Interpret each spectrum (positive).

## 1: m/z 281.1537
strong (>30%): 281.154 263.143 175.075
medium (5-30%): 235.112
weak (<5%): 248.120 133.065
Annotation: Likely formula C19H20O2 ([M+H]+, ion C19H21O2+). Retention 622 s.
Peak formulas, by exact mass: 281.154 C19H21O2+ precursor | 263.143 C19H19O+ (loss of H2O) | 235.112 C17H15O+ (loss of C2H6O) | 175.075 C11H11O2+

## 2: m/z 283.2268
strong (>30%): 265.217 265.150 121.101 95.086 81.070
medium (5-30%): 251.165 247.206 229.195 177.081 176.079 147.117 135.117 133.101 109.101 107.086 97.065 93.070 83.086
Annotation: Composition C17H31O3+; not identified further. Retention 622 s.
Peak formulas, by exact mass: 265.217 C17H29O2+ (loss of H2O) | 247.206 C17H27O+ (loss of 2 H2O) | 229.195 C17H25+ (loss of 3 H2O) | 147.117 C11H15+ | 135.117 C10H15+ | 133.101 C10H13+ | 121.101 C9H13+ | 109.101 C8H13+ | 107.086 C8H11+ | 97.065 C6H9O+ | 95.086 C7H11+ | 93.070 C7H9+ | 83.086 C6H11+ | 81.070 C6H9+

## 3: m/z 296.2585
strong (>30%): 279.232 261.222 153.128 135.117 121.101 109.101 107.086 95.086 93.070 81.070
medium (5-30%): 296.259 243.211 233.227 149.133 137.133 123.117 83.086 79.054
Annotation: Composition C18H34NO2+; not identified further. Retention 623 s.
Peak formulas, by exact mass: 296.259 C18H34NO2+ precursor | 279.232 C18H31O2+ (loss of NH3) | 261.222 C18H29O+ (loss of H2O + NH3) | 243.211 C18H27+ (loss of 2 H2O + NH3) | 233.227 C17H29+ (loss of CH5NO2) | 153.128 C10H17O+ | 149.133 C11H17+ | 137.133 C10H17+ | 135.117 C10H15+ | 123.117 C9H15+ | 121.101 C9H13+ | 109.101 C8H13+ | 107.086 C8H11+ | 95.086 C7H11+ | 93.070 C7H9+ | 83.086 C6H11+ | 81.070 C6H9+ | 79.054 C6H7+

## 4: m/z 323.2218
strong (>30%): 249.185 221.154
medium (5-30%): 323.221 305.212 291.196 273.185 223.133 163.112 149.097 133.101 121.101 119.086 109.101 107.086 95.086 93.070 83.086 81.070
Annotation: Composition C19H31O4+; not identified further. Retention 624 s.
Peak formulas, by exact mass: 323.221 C19H31O4+ precursor | 305.212 C19H29O3+ (loss of H2O) | 291.196 C18H27O3+ (loss of CH4O) | 273.185 C18H25O2+ (loss of CH6O2) | 249.185 C16H25O2+ (loss of C3H6O2) | 223.133 C13H19O3+ | 221.154 C14H21O2+ | 163.112 C11H15O+ | 149.097 C10H13O+ | 133.101 C10H13+ | 121.101 C9H13+ | 119.086 C9H11+ | 109.101 C8H13+ | 107.086 C8H11+ | 95.086 C7H11+ | 93.070 C7H9+ | 83.086 C6H11+ | 81.070 C6H9+

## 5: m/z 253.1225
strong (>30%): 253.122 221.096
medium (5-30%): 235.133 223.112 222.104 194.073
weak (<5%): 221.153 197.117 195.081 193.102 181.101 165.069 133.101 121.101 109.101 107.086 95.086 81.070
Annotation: Composition C17H17O2+; not identified further. Retention 624 s.
Peak formulas, by exact mass: 253.122 C17H17O2+ precursor | 223.112 C16H15O+ (loss of CH2O) | 222.104 C16H14O+• | 221.096 C16H13O+ (loss of CH4O) | 195.081 C14H11O+ (loss of C3H6O) | 194.073 C14H10O+• | 181.101 C14H13+ (loss of C3H4O2) | 133.101 C10H13+ | 121.101 C9H13+ | 107.086 C8H11+ | 95.086 C7H11+ | 81.070 C6H9+

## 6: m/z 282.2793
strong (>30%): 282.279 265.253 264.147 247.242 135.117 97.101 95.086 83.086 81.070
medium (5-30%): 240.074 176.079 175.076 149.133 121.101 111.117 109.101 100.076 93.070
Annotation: Composition C18H36NO+; not identified further. Retention 625 s.
Peak formulas, by exact mass: 282.279 C18H36NO+ precursor | 265.253 C18H33O+ (loss of NH3) | 247.242 C18H31+ (loss of H2O + NH3) | 149.133 C11H17+ | 135.117 C10H15+ | 121.101 C9H13+ | 111.117 C8H15+ | 109.101 C8H13+ | 100.076 C5H10NO+ | 97.101 C7H13+ | 95.086 C7H11+ | 93.070 C7H9+ | 83.086 C6H11+ | 81.070 C6H9+

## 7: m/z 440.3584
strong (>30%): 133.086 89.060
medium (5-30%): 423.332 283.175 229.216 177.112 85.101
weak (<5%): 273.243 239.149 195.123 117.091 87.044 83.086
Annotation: Likely formula C22H46O7 ([M+NH4]+, ion C22H50NO7+). Class: Organooxygen compounds. Retention 626 s.
Chance of each structure for C22H46O7 [M+NH4]+: 0.45 CCCCCCCCCCOCCOCCOCCOCCOCCOCCO | 0.06 CC(C)CCCCCCCOCCOCCOCCOCCOCCOCCO | 0.49 other
Peak formulas, by exact mass: 423.332 C22H47O7+ (loss of NH3) | 283.175 C12H27O7+ | 229.216 C14H29O2+ | 177.112 C8H17O4+ | 133.086 C6H13O3+ | 89.060 C4H9O2+ | 85.101 C6H13+

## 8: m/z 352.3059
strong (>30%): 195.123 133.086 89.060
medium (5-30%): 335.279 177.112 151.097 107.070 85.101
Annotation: Likely formula C18H38O5 ([M+NH4]+, ion C18H42NO5+). Retention 626 s.
Chance of each structure for C18H38O5 [M+NH4]+: 0.37 2-[2-[2-(2-decoxyethoxy)ethoxy]ethoxy]ethanol, CCCCCCCCCCOCCOCCOCCOCCO | 0.05 2-[2-[2-[2-(8-methylnonoxy)ethoxy]ethoxy]ethoxy]ethanol, CC(C)CCCCCCCOCCOCCOCCOCCO | 0.58 other
Peak formulas, by exact mass: 335.279 C18H39O5+ (loss of NH3) | 195.123 C8H19O5+ | 151.097 C6H15O4+ | 107.070 C4H11O3+ | 85.101 C6H13+

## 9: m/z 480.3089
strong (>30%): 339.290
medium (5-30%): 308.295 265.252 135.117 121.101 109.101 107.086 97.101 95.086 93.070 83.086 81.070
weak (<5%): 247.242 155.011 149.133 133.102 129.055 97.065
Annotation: Fragments are those of a lysophosphatidylethanolamine. Mass fits LPE 18:1, C23H46NO7P, as [M+H]+. Retention 626 s.
Peak formulas, by exact mass: 339.290 C21H39O3+ | 308.295 C20H38NO+ | 265.252 C18H33O+ | 247.242 C18H31+ | 155.011 C3H8O5P+ | 135.117 C10H15+ | 121.101 C9H13+ | 109.101 C8H13+ | 107.086 C8H11+ | 97.101 C7H13+ | 97.065 C6H9O+ | 95.086 C7H11+ | 93.070 C7H9+ | 83.086 C6H11+ | 81.070 C6H9+

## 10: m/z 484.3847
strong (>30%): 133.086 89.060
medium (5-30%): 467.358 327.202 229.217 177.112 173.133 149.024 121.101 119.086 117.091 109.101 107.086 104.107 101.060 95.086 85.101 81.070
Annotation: Likely formula C24H50O8 ([M+NH4]+, ion C24H54NO8+). Class: Organooxygen compounds. Retention 626 s.
Chance of each structure for C24H50O8 [M+NH4]+: 0.50 CCCCCCCCCCOCCOCCOCCOCCOCCOCCOCCO | 0.50 other
Peak formulas, by exact mass: 467.358 C24H51O8+ (loss of NH3) | 327.202 C14H31O8+ | 229.217 C14H29O2+ | 177.112 C8H17O4+ | 173.133 C13H17+ | 133.086 C6H13O3+ | 121.101 C9H13+ | 119.086 C9H11+ | 117.091 C6H13O2+ | 109.101 C8H13+ | 107.086 C8H11+ | 101.060 C5H9O2+ | 95.086 C7H11+ | 89.060 C4H9O2+ | 85.101 C6H13+ | 81.070 C6H9+

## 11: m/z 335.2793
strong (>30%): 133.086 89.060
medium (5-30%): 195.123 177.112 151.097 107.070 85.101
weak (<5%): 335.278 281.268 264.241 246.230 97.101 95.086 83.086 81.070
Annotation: Likely formula C18H38O5 ([M+H]+, ion C18H39O5+). Retention 627 s.
Chance of each structure for C18H38O5 [M+H]+: 0.30 2-[2-[2-(2-decoxyethoxy)ethoxy]ethoxy]ethanol, CCCCCCCCCCOCCOCCOCCOCCO | 0.07 2-[2-[2-[2-(3-methylnonoxy)ethoxy]ethoxy]ethoxy]ethanol, CCCCCCC(C)CCOCCOCCOCCOCCO | 0.06 2-[2-[2-[2-(8-methylnonoxy)ethoxy]ethoxy]ethoxy]ethanol, CC(C)CCCCCCCOCCOCCOCCOCCO | 0.03 2-[2-[2-[2-(7-methylnonoxy)ethoxy]ethoxy]ethoxy]ethanol, CCC(C)CCCCCCOCCOCCOCCOCCO | 0.54 other
Peak formulas, by exact mass: 335.278 C18H39O5+ precursor | 195.123 C8H19O5+ | 151.097 C6H15O4+ | 107.070 C4H11O3+ | 85.101 C6H13+ | 83.086 C6H11+

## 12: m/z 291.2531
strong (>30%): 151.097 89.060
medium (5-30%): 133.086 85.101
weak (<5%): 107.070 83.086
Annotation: Composition C16H35O4+; not identified further. Retention 627 s.
Peak formulas, by exact mass: 151.097 C6H15O4+ | 107.070 C4H11O3+ | 85.101 C6H13+

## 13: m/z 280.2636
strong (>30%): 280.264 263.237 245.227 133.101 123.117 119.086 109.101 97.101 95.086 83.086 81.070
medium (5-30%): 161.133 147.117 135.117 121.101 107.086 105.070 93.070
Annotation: Composition C18H34NO+; not identified further. Retention 628 s.
Peak formulas, by exact mass: 280.264 C18H34NO+ precursor | 263.237 C18H31O+ (loss of NH3) | 245.227 C18H29+ (loss of H2O + NH3) | 147.117 C11H15+ | 135.117 C10H15+ | 133.101 C10H13+ | 123.117 C9H15+ | 121.101 C9H13+ | 119.086 C9H11+ | 109.101 C8H13+ | 107.086 C8H11+ | 105.070 C8H9+ | 97.101 C7H13+ | 95.086 C7H11+ | 93.070 C7H9+ | 83.086 C6H11+ | 81.070 C6H9+

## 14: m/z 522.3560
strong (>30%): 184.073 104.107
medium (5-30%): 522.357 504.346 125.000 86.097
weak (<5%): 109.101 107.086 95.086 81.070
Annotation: Level 3: LPC 18:1 | C26H52NO7P | [M+H]+. Retention 629 s.
Peak formulas, by exact mass: 522.357 C26H53NO7P+ precursor | 504.346 C26H51NO6P+ (loss of H2O) | 184.073 C5H15NO4P+ | 125.000 C2H6O4P+ | 104.107 C5H14NO+ | 86.097 C5H12N+

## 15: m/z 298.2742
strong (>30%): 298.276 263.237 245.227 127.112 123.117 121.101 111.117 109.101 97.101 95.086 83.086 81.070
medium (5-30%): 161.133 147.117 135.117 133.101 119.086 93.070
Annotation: Composition C18H36NO2+; not identified further. Retention 630 s.
Peak formulas, by exact mass: 298.276 C18H36NO2+ precursor | 263.237 C18H31O+ (loss of H2O + NH3) | 245.227 C18H29+ (loss of 2 H2O + NH3) | 161.133 C12H17+ | 147.117 C11H15+ | 135.117 C10H15+ | 133.101 C10H13+ | 127.112 C8H15O+ | 123.117 C9H15+ | 121.101 C9H13+ | 119.086 C9H11+ | 111.117 C8H15+ | 109.101 C8H13+ | 97.101 C7H13+ | 95.086 C7H11+ | 93.070 C7H9+ | 83.086 C6H11+ | 81.070 C6H9+

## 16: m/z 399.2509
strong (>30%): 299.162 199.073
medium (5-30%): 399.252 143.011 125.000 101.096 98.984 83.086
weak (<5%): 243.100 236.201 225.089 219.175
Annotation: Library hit: Tri(butoxyethyl)phosphate; C18H39O7P; [M+H]+; CCCCOCCOP(=O)(OCCOCCCC)OCCOCCCC. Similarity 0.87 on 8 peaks. Retention 630 s.
Peak formulas, by exact mass: 399.252 C18H40O7P+ precursor | 299.162 C12H28O6P+ (piece *OP(=O)(OCCOCCCC)OCCOCCCC) | 243.100 C8H20O6P+ | 225.089 C8H18O5P+ | 199.073 C6H16O5P+ | 143.011 C2H8O5P+ | 125.000 C2H6O4P+ | 101.096 C6H13O+ (piece *CCOCCCC) | 98.984 H4O4P+ | 83.086 C6H11+

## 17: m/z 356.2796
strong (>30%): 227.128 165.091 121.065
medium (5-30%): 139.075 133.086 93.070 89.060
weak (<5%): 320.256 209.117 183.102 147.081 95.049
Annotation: Composition C20H38NO4+; not identified further. Retention 631 s.
Peak formulas, by exact mass: 227.128 C12H19O4+ | 165.091 C10H13O2+ | 139.075 C8H11O2+ | 121.065 C8H9O+ | 93.070 C7H9+

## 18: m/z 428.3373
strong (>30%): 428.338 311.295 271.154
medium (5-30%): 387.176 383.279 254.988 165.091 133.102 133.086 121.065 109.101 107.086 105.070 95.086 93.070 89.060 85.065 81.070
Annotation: Composition C24H46NO5+; not identified further. Retention 631 s.
Peak formulas, by exact mass: 428.338 C24H46NO5+ precursor | 383.279 C22H39O5+ (loss of C2H7N) | 311.295 C20H39O2+ | 271.154 C14H23O5+ | 165.091 C10H13O2+ | 133.102 C10H13+ | 121.065 C8H9O+ | 109.101 C8H13+ | 107.086 C8H11+ | 105.070 C8H9+ | 95.086 C7H11+ | 93.070 C7H9+ | 85.065 C5H9O+ | 81.070 C6H9+

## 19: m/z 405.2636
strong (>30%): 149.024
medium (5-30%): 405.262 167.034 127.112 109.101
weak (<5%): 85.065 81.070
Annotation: Likely formula C24H36O5 ([M+H]+, ion C24H37O5+). Retention 632 s.
Chance of each structure for C24H36O5 [M+H]+: 0.07 2-O-octanoyl 1-O-octyl benzene-1,2-dicarboxylate, CCCCCCCCOC(=O)c1ccccc1C(=O)OC(=O)CCCCCCC | 0.05 CCCCC(CC)COC(=O)c1ccccc1C(=O)OCC(CC)CCC(C)=O (in silico) | 0.03 CCCCCCCCOC(=O)c1ccccc1C(=O)OCCCCCCCC=O (in silico) | 0.85 other
Peak formulas, by exact mass: 405.262 C24H37O5+ precursor | 167.034 C8H7O4+ | 149.024 C8H5O3+ | 127.112 C8H15O+ | 109.101 C8H13+

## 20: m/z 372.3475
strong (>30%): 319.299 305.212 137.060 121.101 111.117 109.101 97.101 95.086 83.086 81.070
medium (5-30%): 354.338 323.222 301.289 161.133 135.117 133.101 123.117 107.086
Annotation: Composition C22H46NO3+; not identified further. Retention 633 s.
Peak formulas, by exact mass: 354.338 C22H44NO2+ (loss of H2O) | 319.299 C22H39O+ (loss of 2 H2O + NH3) | 301.289 C22H37+ (loss of H9NO3) | 161.133 C12H17+ | 135.117 C10H15+ | 133.101 C10H13+ | 123.117 C9H15+ | 121.101 C9H13+ | 111.117 C8H15+ | 109.101 C8H13+ | 107.086 C8H11+ | 97.101 C7H13+ | 95.086 C7H11+ | 83.086 C6H11+ | 81.070 C6H9+

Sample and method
Source given for the study: environmental samples
Mass spectrometer: Q Exactive
Study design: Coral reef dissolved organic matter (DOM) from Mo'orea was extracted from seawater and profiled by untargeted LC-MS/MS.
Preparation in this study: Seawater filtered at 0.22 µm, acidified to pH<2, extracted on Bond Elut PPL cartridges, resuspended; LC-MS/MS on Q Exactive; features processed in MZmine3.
Setting: coral reef, Mo'orea
Material: seawater DOM (PPL extract)
Method: Q Exactive LC-MS/MS, PPL extract
Dataset: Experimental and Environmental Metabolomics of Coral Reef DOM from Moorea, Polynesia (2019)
